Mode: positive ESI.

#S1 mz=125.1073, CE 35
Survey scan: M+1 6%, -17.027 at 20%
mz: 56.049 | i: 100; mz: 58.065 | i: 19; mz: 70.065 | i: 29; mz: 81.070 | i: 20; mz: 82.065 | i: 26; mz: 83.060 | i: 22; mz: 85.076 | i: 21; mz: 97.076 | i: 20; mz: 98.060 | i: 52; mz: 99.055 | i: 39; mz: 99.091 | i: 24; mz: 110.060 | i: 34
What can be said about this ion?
Composition C7H13N2+; not identified further. Retention time: 353 s.

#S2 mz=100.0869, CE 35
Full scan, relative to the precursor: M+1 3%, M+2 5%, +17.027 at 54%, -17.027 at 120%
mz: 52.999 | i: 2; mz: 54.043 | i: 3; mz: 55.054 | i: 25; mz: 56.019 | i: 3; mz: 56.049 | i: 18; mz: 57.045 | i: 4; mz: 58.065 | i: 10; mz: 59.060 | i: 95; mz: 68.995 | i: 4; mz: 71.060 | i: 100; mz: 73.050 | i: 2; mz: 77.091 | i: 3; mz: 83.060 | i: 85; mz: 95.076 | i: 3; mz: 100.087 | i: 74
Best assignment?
Composition C4H10N3+; not identified further. Class: Organonitrogen compounds. Retention time: 352 s.

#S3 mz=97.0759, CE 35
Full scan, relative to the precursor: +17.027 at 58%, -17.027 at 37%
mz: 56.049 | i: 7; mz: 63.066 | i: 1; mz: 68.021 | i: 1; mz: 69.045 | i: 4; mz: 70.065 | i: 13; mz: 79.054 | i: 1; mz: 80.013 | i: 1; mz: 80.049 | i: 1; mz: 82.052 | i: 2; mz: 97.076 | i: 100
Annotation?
Composition C5H9N2+; not identified further. Retention time: 360 s.

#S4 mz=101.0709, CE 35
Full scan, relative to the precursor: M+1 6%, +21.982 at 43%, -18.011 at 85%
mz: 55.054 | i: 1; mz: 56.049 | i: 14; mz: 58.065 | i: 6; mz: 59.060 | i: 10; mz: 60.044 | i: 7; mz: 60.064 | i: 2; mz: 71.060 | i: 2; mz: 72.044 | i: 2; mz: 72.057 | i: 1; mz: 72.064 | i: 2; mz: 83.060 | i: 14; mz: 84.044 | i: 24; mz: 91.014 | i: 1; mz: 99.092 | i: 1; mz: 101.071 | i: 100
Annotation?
Composition C4H9N2O+; not identified further. Retention time: 353 s.

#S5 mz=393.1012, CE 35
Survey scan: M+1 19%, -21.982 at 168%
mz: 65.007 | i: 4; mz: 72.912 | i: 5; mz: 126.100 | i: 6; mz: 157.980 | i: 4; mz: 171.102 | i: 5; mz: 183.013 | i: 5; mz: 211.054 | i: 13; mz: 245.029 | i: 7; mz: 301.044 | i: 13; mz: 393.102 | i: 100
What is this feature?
Not annotated. Retention time: 362 s.

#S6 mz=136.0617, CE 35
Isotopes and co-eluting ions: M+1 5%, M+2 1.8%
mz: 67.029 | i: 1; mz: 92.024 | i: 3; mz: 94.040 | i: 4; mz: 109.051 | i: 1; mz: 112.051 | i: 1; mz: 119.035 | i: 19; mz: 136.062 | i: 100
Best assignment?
Adenine, C5H5N5, [M+H]+, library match (level 2). SMILES Nc1ncnc2[nH]cnc12. Belongs to Organoheterocyclic compounds / Imidazopyrimidines. Retention time: 357 s.

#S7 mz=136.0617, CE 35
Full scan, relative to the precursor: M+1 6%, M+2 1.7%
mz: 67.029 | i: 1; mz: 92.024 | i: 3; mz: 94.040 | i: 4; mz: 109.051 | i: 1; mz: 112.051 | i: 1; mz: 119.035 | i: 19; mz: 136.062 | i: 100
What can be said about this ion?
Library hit: Adenine; C5H5N5; [M+H]+; c12nc[nH]c1ncnc2N. Class: Organoheterocyclic compounds > Imidazopyrimidines. Retention time: 353 s.

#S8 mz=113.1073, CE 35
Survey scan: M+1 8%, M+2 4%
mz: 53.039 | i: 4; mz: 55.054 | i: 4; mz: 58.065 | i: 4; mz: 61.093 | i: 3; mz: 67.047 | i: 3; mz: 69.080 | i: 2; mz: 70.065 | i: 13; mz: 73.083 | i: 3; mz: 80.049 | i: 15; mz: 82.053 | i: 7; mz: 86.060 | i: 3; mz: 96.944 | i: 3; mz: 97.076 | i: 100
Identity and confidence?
Composition C6H13N2+; not identified further. Retention time: 358 s.

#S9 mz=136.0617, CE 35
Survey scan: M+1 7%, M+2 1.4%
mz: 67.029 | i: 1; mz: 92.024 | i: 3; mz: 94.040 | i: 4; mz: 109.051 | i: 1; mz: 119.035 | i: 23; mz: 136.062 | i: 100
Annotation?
Adenine, C5H5N5, [M+H]+, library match (level 2). SMILES n1cnc2[nH]cnc2c1N. (Organoheterocyclic compounds / Imidazopyrimidines). Retention time: 362 s.

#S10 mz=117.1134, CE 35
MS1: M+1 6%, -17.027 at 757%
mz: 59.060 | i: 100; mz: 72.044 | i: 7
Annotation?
Composition C4H13N4+; not identified further. Retention time: 353 s.

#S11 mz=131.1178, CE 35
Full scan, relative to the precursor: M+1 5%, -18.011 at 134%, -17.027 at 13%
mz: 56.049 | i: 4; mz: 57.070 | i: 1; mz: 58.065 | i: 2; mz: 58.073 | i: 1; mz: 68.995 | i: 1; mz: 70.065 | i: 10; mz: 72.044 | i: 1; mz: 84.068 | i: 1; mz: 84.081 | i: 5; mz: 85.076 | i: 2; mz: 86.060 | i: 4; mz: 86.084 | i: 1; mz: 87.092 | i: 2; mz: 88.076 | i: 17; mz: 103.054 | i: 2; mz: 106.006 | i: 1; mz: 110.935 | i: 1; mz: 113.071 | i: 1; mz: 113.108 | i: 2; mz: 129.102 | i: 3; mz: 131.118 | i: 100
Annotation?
[M+H]+ of C6H14N2O. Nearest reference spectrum 1-Piperazineethanol, OCCN1CCNCC1; the fit is partial, so an isomer is as likely. Retention time: 360 s.

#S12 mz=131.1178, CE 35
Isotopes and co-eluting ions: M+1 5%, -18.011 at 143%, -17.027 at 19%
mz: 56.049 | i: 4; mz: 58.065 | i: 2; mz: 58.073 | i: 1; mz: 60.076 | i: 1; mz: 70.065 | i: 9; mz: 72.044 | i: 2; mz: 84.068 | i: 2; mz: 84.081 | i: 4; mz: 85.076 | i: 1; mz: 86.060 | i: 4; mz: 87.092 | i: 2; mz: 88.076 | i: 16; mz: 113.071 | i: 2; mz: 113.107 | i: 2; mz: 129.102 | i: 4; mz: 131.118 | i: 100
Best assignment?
C6H14N2O, [M+H]+: 1-Piperazineethanol or an isomer (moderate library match). OCCN1CCNCC1. Retention time: 354 s.

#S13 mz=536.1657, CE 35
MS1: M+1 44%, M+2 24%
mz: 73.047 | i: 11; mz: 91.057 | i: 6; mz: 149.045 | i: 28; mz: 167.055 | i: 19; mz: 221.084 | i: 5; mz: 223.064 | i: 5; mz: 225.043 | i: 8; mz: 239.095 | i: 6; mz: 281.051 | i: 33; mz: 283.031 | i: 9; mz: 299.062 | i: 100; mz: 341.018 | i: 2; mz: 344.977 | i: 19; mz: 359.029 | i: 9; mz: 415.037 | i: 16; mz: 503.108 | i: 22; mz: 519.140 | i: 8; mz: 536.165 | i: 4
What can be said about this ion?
No confident match or formula. Retention time: 358 s.

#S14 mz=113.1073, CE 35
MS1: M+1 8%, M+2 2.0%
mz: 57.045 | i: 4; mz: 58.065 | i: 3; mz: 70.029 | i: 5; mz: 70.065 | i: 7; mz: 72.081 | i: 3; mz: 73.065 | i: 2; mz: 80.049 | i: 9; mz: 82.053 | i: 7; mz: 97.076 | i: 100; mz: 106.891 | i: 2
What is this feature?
Composition C6H13N2+; not identified further. Retention time: 352 s.

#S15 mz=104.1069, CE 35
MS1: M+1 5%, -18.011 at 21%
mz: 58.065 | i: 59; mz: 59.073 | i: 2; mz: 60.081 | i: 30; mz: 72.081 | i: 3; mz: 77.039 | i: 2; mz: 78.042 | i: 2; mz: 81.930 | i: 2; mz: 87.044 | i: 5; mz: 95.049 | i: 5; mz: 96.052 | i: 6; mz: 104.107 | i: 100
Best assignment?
Choline, C[N+](C)(C)CCO; C5H14NO, [M]+. No standard was run. Class: Organonitrogen compounds. Retention time: 354 s.
Chance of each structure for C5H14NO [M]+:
  Choline, C[N+](C)(C)CCO: 0.90
  something else: 0.10

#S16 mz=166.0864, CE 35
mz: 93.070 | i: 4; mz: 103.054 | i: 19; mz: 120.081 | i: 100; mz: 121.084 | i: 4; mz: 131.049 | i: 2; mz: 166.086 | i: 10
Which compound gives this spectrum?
Putatively Phenylalanine (C9H11NO2, [M+H]+): NC(Cc1ccccc1)C(=O)O. Belongs to Organic acids and derivatives / Carboxylic acids and derivatives. Retention time: 358 s.

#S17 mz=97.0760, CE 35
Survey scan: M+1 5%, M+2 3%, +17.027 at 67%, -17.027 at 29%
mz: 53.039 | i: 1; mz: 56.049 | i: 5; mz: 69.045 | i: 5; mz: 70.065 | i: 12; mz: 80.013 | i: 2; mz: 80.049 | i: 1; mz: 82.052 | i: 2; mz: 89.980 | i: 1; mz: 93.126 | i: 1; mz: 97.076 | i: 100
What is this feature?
Composition C5H9N2+; not identified further. Retention time: 355 s.

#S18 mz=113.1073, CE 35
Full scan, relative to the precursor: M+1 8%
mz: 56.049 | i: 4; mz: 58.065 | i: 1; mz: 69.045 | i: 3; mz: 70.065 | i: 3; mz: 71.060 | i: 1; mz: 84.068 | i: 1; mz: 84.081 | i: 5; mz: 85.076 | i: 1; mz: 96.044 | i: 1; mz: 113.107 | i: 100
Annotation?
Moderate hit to 1,4-Diazabicyclo[2.2.2]octane, C1CN2CCN1CC2; C6H12N2 as [M+H]+. The formula is firmer than the structure. Compound class: Organoheterocyclic compounds > Diazinanes. Retention time: 357 s.

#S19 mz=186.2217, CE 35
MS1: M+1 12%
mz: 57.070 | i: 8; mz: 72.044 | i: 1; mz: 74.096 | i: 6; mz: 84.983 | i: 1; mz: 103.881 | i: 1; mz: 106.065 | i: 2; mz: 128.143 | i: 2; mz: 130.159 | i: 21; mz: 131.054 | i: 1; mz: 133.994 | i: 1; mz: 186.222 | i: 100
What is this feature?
Composition C12H28N+; not identified further. Class: Organonitrogen compounds. Retention time: 361 s.

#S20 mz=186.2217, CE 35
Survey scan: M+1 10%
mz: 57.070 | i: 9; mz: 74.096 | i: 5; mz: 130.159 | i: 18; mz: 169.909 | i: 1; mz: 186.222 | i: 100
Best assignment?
Composition C12H28N+; not identified further. Class: Organonitrogen compounds. Retention time: 356 s.

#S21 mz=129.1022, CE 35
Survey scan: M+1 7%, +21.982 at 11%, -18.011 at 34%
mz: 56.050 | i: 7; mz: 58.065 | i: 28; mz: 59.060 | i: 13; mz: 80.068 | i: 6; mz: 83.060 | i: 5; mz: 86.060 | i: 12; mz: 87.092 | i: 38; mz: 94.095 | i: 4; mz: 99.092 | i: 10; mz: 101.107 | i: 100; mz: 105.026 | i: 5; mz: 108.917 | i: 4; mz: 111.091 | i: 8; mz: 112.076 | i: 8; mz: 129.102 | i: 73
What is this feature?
C6H13N2O+; most likely C6H12N2O as [M+H]+. No structure assigned. Retention time: 357 s.
Chance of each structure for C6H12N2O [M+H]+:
  4-methylpiperazine-1-carbaldehyde, CN1CCN(C=O)CC1: 0.35
  1-Acetylpiperazine, CC(=O)N1CCNCC1: 0.04
  something else: 0.61

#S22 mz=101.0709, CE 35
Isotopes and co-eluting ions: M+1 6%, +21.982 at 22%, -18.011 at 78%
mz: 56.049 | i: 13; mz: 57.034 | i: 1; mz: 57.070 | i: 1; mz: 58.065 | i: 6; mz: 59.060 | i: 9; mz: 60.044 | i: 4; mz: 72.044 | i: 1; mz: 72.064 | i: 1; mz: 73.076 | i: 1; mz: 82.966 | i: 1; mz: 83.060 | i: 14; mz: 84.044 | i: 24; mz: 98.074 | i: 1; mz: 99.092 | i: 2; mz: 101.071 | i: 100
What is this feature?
C4H9N2O+; most likely C4H8N2O as [M+H]+. No structure assigned. Retention time: 358 s.

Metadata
Organism or sample type: Homo sapiens
Acquired on: Thermo Orbitrap Fusion Lumos Tribrid
Material: pre-infusion CD19 CAR-T cells
Method: HILIC positive mode
Clinical group: leukemia
Run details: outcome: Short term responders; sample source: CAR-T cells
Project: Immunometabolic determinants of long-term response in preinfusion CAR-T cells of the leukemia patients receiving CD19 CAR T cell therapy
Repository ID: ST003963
